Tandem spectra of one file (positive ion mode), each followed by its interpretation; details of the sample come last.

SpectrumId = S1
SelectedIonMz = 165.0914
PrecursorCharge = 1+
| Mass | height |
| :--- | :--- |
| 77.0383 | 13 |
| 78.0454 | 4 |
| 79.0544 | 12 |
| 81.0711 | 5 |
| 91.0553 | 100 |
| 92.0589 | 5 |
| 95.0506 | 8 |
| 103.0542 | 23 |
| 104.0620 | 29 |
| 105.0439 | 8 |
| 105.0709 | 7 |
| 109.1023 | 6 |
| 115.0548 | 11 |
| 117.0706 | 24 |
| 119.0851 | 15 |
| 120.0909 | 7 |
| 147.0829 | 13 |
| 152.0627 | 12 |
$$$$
The ion is C10H13O2+. (p = 1.00). Elutes at 256 s.
Fragment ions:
  77.0383 C6H5+ (C4H8O2 lost)
  79.0544 C6H7+ (C4H6O2 lost)
  81.0711 C6H9+ (C4H4O2 lost)
  91.0553 C7H7+ (C3H6O2 lost)
  95.0506 C6H7O+ (C4H6O lost)
  103.0542 C8H7+ (C2H6O2 lost)
  104.0620 C8H8+•
  105.0709 C8H9+ (C2H4O2 lost)
  109.1023 C8H13+ (C2O2 lost)
  115.0548 C9H7+ (CH6O2 lost)
  117.0706 C9H9+ (CH4O2 lost)
  119.0851 C9H11+ (CH2O2 lost)

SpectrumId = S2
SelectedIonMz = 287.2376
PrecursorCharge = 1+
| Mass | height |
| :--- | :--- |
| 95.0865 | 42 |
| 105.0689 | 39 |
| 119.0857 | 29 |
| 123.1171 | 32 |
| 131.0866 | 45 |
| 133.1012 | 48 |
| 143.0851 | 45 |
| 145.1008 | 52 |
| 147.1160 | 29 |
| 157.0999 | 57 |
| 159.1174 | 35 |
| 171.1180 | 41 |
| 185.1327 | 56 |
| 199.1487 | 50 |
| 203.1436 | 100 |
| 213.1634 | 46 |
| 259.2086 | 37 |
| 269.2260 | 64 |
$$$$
The ion is C20H31O+. (p = 1.00). Elutes at 344 s.
Fragment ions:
  95.0865 C7H11+
  119.0857 C9H11+
  123.1171 C9H15+
  131.0866 C10H11+
  133.1012 C10H13+
  143.0851 C11H11+
  145.1008 C11H13+
  147.1160 C11H15+
  159.1174 C12H15+
  171.1180 C13H15+
  185.1327 C14H17+
  199.1487 C15H19+ (C5H12O lost)
  203.1436 C14H19O+ (C6H12 lost)
  213.1634 C16H21+ (C4H10O lost)
  269.2260 C20H29+ (H2O lost)

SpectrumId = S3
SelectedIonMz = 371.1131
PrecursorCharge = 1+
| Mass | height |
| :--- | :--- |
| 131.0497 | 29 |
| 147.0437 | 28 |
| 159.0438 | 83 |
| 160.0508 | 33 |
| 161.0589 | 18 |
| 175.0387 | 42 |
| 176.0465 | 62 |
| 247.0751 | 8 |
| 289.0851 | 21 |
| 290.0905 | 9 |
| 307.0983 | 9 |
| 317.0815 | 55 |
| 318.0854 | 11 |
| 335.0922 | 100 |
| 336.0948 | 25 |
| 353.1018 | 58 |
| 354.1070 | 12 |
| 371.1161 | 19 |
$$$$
C20H19O7+; most likely C20H18O7 as [M+H]+. No structure assigned. (p = 0.98). Elutes at 185 s.
Fragment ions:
  131.0497 C9H7O+
  147.0437 C9H7O2+
  159.0438 C10H7O2+
  175.0387 C10H7O3+
  176.0465 C10H8O3+•
  247.0751 C17H11O2+
  289.0851 C19H13O3+ (CH6O4 lost)
  307.0983 C19H15O4+ (CH2O2 + H2O lost)
  317.0815 C20H13O4+ (3 H2O lost)
  335.0922 C20H15O5+ (2 H2O lost)
  353.1018 C20H17O6+ (H2O lost)
  371.1161 C20H19O7+ (precursor)

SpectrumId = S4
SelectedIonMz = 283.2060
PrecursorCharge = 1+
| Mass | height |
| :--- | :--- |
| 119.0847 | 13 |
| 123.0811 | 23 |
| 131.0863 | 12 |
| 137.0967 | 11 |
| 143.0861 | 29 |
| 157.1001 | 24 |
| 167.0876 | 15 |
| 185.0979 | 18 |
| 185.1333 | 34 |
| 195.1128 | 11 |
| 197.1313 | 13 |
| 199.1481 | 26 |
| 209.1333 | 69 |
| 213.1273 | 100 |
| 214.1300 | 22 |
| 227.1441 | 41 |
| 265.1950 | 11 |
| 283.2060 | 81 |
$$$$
The ion is C20H27O+. (p = 1.00). Elutes at 300 s.
Fragment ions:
  119.0847 C9H11+
  131.0863 C10H11+
  137.0967 C9H13O+
  143.0861 C11H11+
  185.0979 C13H13O+ (C7H14 lost)
  185.1333 C14H17+ (C6H10O lost)
  199.1481 C15H19+ (C5H8O lost)
  209.1333 C16H17+ (C4H10O lost)
  213.1273 C15H17O+ (C5H10 lost)
  227.1441 C16H19O+ (C4H8 lost)
  265.1950 C20H25+ (H2O lost)
  283.2060 C20H27O+ (precursor)

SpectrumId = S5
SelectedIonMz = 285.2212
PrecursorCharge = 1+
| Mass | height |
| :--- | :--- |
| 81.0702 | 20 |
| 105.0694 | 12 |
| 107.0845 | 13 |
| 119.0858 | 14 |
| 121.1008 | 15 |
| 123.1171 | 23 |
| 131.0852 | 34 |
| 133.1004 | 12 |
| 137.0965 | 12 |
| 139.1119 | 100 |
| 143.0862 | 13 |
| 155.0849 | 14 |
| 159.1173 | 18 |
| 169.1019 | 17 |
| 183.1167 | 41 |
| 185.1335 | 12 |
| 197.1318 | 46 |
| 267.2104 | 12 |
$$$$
The ion is C20H29O+. (p = 1.00). Elutes at 311 s.
Fragment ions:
  81.0702 C6H9+
  105.0694 C8H9+
  119.0858 C9H11+
  121.1008 C9H13+
  123.1171 C9H15+
  131.0852 C10H11+
  133.1004 C10H13+
  137.0965 C9H13O+
  139.1119 C9H15O+
  143.0862 C11H11+
  155.0849 C12H11+
  159.1173 C12H15+
  169.1019 C13H13+
  183.1167 C14H15+
  185.1335 C14H17+
  197.1318 C15H17+ (C5H12O lost)
  267.2104 C20H27+ (H2O lost)

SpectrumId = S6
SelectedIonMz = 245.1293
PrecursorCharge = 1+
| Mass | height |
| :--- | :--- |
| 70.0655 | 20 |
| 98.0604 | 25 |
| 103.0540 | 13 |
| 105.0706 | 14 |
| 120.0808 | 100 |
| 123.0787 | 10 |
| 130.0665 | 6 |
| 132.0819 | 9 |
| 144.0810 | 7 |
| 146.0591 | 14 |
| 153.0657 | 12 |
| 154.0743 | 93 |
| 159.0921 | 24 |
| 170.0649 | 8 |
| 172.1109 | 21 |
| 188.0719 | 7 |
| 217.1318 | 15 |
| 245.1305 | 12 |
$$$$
The ion is C14H17N2O2+. Class: Carboxylic acids and derivatives. (p = 1.00). Elutes at 174 s.
Fragment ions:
  70.0655 C4H8N+
  98.0604 C5H8NO+
  103.0540 C8H7+
  105.0706 C8H9+
  120.0808 C8H10N+
  130.0665 C9H8N+
  132.0819 C9H10N+
  144.0810 C10H10N+
  153.0657 C7H9N2O2+ (C7H8 lost)
  154.0743 C7H10N2O2+•
  159.0921 C10H11N2+ (C4H6O2 lost)
  188.0719 C11H10NO2+ (C3H7N lost)
  245.1305 C14H17N2O2+ (precursor)

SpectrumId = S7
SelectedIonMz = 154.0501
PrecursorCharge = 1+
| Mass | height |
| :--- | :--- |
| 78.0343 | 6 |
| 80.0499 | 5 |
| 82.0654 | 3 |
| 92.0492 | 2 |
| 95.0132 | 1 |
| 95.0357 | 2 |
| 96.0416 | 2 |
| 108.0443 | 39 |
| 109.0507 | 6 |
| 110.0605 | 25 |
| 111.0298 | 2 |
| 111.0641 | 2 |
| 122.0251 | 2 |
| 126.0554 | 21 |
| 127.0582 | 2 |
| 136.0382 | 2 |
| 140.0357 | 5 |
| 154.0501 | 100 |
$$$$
C7H8NO3+; most likely C7H7NO3 as [M+H]+. No structure assigned. Class: Pyridines and derivatives. (p = 0.99). Elutes at 33 s.
Fragment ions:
  78.0343 C5H4N+ (C2H4O3 lost)
  80.0499 C5H6N+ (C2H2O3 lost)
  82.0654 C5H8N+ (C2O3 lost)
  92.0492 C6H6N+ (CH2O3 lost)
  108.0443 C6H6NO+ (CH2O2 lost)
  110.0605 C6H8NO+ (CO2 lost)
  122.0251 C6H4NO2+ (CH4O lost)
  126.0554 C6H8NO2+ (CO lost)
  140.0357 C6H6NO3+ (CH2 lost)
  154.0501 C7H8NO3+ (precursor)
Ranked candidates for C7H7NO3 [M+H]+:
  1-Methyl-6-oxo-1,6-dihydropyridine-3-carboxylic acid, Cn1cc(C(=O)O)ccc1=O: 0.19
  none of these: 0.81

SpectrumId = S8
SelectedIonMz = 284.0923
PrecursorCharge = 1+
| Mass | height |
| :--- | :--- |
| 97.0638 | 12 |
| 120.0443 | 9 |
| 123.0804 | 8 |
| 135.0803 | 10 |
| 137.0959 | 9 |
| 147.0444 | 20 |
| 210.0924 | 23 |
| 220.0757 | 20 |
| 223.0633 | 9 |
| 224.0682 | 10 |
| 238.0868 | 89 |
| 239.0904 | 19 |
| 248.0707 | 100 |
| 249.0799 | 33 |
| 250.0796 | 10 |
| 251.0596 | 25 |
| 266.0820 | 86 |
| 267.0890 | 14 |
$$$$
C16H14NO4+; most likely C16H13NO4 as [M+H]+. No structure assigned. (p = 0.82). Elutes at 217 s.
Fragment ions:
  97.0638 C6H9O+
  120.0443 C7H6NO+
  147.0444 C9H7O2+
  210.0924 C14H12NO+ (C2H2O3 lost)
  220.0757 C15H10NO+ (CH2O2 + H2O lost)
  238.0868 C15H12NO2+ (CH2O2 lost)
  248.0707 C16H10NO2+ (2 H2O lost)
  249.0799 C16H11NO2+•
  251.0596 C15H9NO3+•
  266.0820 C16H12NO3+ (H2O lost)
  267.0890 C16H13NO3+•

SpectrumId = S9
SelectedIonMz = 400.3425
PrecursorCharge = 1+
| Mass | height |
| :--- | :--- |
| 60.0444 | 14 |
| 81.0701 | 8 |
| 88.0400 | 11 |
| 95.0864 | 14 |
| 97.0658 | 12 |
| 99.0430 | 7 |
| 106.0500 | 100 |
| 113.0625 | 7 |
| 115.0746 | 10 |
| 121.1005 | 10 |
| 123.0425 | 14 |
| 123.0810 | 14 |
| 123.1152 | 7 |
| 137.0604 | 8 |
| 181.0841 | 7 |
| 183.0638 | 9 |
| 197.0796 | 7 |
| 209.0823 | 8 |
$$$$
The ion is C23H46NO4+. Class: Carboxylic acids and derivatives. (p = 1.00). Elutes at 380 s.
Fragment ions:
  60.0444 C2H6NO+
  81.0701 C6H9+
  88.0400 C3H6NO2+
  95.0864 C7H11+
  97.0658 C6H9O+
  106.0500 C3H8NO3+
  115.0746 C6H11O2+
  121.1005 C9H13+

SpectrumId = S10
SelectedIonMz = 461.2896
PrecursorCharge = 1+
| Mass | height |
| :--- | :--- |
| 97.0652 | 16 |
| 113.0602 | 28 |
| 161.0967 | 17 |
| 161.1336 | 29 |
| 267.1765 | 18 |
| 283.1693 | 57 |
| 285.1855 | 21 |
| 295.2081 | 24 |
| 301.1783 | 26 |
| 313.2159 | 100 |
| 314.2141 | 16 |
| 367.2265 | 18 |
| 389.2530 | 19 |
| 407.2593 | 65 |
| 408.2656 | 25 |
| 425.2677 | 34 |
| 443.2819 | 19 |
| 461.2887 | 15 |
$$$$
The ion is C27H41O6+. Class: Steroids and steroid derivatives. (p = 0.97). Elutes at 223 s.
Fragment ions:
  97.0652 C6H9O+
  113.0602 C6H9O2+
  161.0967 C11H13O+
  161.1336 C12H17+
  267.1765 C19H23O+
  283.1693 C19H23O2+
  285.1855 C19H25O2+
  295.2081 C21H27O+
  301.1783 C19H25O3+
  313.2159 C21H29O2+
  367.2265 C24H31O3+ (C3H10O3 lost)
  407.2593 C27H35O3+ (3 H2O lost)
  425.2677 C27H37O4+ (2 H2O lost)
  443.2819 C27H39O5+ (H2O lost)
  461.2887 C27H41O6+ (precursor)

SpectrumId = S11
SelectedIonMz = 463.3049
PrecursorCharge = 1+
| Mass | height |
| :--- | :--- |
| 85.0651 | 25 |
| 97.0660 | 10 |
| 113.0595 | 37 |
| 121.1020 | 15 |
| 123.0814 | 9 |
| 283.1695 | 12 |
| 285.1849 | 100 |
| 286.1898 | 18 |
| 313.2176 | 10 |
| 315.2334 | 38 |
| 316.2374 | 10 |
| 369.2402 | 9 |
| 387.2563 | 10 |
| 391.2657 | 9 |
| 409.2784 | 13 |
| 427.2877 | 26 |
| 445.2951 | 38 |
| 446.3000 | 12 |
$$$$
The ion is C27H43O6+. Class: Steroids and steroid derivatives. (p = 0.98). Elutes at 267 s.
Fragment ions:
  85.0651 C5H9O+
  97.0660 C6H9O+
  113.0595 C6H9O2+
  121.1020 C9H13+
  285.1849 C19H25O2+
  313.2176 C21H29O2+
  315.2334 C21H31O2+
  387.2563 C24H35O4+ (C3H8O2 lost)
  391.2657 C27H35O2+ (H8O4 lost)
  427.2877 C27H39O4+ (2 H2O lost)
  445.2951 C27H41O5+ (H2O lost)

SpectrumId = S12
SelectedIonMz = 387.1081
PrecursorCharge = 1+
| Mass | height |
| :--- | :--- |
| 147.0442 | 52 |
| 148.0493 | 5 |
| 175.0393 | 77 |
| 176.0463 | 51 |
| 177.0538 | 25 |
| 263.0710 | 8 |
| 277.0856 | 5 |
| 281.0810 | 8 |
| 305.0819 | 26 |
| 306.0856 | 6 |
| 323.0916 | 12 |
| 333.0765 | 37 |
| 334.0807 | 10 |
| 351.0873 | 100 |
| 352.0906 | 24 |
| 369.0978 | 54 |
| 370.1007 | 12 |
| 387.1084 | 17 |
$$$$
The ion is C20H19O8+. (p = 0.99). Elutes at 164 s.
Fragment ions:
  147.0442 C9H7O2+
  175.0393 C10H7O3+
  176.0463 C10H8O3+•
  177.0538 C10H9O3+
  263.0710 C17H11O3+
  277.0856 C18H13O3+
  281.0810 C17H13O4+
  305.0819 C19H13O4+ (CH6O4 lost)
  323.0916 C19H15O5+ (CH2O2 + H2O lost)
  333.0765 C20H13O5+ (3 H2O lost)
  351.0873 C20H15O6+ (2 H2O lost)
  369.0978 C20H17O7+ (H2O lost)
  387.1084 C20H19O8+ (precursor)

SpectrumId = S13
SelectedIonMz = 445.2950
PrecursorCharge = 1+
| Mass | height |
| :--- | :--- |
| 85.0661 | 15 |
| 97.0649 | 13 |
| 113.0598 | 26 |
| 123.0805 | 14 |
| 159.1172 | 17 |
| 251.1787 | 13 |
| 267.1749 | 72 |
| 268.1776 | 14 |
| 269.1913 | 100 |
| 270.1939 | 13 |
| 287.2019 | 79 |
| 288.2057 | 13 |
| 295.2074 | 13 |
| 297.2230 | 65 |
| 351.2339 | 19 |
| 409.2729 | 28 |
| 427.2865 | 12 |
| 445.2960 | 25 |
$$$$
The ion is C27H41O5+. (p = 0.95). Elutes at 270 s.
Fragment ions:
  85.0661 C5H9O+
  97.0649 C6H9O+
  113.0598 C6H9O2+
  159.1172 C12H15+
  251.1787 C19H23+
  267.1749 C19H23O+
  269.1913 C19H25O+
  287.2019 C19H27O2+
  295.2074 C21H27O+
  297.2230 C21H29O+
  351.2339 C24H31O2+ (C3H10O3 lost)
  409.2729 C27H37O3+ (2 H2O lost)
  427.2865 C27H39O4+ (H2O lost)
  445.2960 C27H41O5+ (precursor)

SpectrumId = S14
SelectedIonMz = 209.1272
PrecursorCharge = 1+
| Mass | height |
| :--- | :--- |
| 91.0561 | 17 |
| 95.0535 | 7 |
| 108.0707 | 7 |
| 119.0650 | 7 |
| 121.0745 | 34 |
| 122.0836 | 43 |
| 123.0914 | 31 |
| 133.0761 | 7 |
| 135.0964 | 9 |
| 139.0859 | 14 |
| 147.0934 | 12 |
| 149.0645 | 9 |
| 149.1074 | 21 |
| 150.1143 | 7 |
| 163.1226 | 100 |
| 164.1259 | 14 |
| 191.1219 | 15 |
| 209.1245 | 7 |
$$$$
The ion is C11H17N2O2+. (p = 0.92). Elutes at 172 s.
Fragment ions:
  122.0836 C7H10N2+•
  133.0761 C8H9N2+ (C3H8O2 lost)
  139.0859 C7H11N2O+ (C4H6O lost)
  149.1074 C9H13N2+ (C2H4O2 lost)
  163.1226 C10H15N2+ (CH2O2 lost)

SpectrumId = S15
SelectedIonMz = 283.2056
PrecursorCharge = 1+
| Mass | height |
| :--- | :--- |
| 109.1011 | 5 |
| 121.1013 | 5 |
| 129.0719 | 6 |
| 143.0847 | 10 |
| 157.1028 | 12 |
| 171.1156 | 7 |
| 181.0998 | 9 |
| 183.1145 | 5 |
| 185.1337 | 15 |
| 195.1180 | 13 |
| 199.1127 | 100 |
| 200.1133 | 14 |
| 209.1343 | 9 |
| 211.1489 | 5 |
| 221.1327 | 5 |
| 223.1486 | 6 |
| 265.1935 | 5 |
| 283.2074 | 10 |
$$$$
The ion is C20H27O+. (p = 1.00). Elutes at 277 s.
Fragment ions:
  109.1011 C8H13+
  121.1013 C9H13+
  143.0847 C11H11+
  157.1028 C12H13+
  185.1337 C14H17+ (C6H10O lost)
  195.1180 C15H15+ (C5H12O lost)
  199.1127 C14H15O+ (C6H12 lost)
  209.1343 C16H17+ (C4H10O lost)
  211.1489 C16H19+ (C4H8O lost)
  221.1327 C17H17+ (C3H10O lost)
  223.1486 C17H19+ (C3H8O lost)
  283.2074 C20H27O+ (precursor)

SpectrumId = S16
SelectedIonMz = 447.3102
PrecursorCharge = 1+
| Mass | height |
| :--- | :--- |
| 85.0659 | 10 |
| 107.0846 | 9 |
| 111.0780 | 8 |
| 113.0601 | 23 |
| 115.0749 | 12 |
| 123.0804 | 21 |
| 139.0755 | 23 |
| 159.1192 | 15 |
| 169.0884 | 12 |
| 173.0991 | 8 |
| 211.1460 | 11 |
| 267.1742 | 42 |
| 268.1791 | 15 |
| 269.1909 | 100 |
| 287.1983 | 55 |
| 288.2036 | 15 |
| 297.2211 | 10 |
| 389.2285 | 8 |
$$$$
The ion is C27H43O5+. Class: Steroids and steroid derivatives. (p = 0.96). Elutes at 272 s.
Fragment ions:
  85.0659 C5H9O+
  107.0846 C8H11+
  113.0601 C6H9O2+
  115.0749 C6H11O2+
  139.0755 C8H11O2+
  269.1909 C19H25O+
  297.2211 C21H29O+
Ranked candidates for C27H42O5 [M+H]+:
  Cepagenin, CC1COC2(CC1O)OC1CC3C4CC=C5CC(O)CC(O)C5(C)C4CCC3(C)C1C2C: 0.05
  CC1C2C(CC3C4CC=C5CC(O)CC(O)C5(C)C4CCC32C)OC12CCC(C)(O)CO2: 0.04
  27-Hydroxyruscogenin, CC1C2C(CC3C4CC=C5CC(O)CC(O)C5(C)C4CCC32C)OC12CCC(CO)CO2: 0.03
  none of these: 0.88

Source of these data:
Organism: Scopulariopsis fusca
Mass spectrometer: impact HD
Preparation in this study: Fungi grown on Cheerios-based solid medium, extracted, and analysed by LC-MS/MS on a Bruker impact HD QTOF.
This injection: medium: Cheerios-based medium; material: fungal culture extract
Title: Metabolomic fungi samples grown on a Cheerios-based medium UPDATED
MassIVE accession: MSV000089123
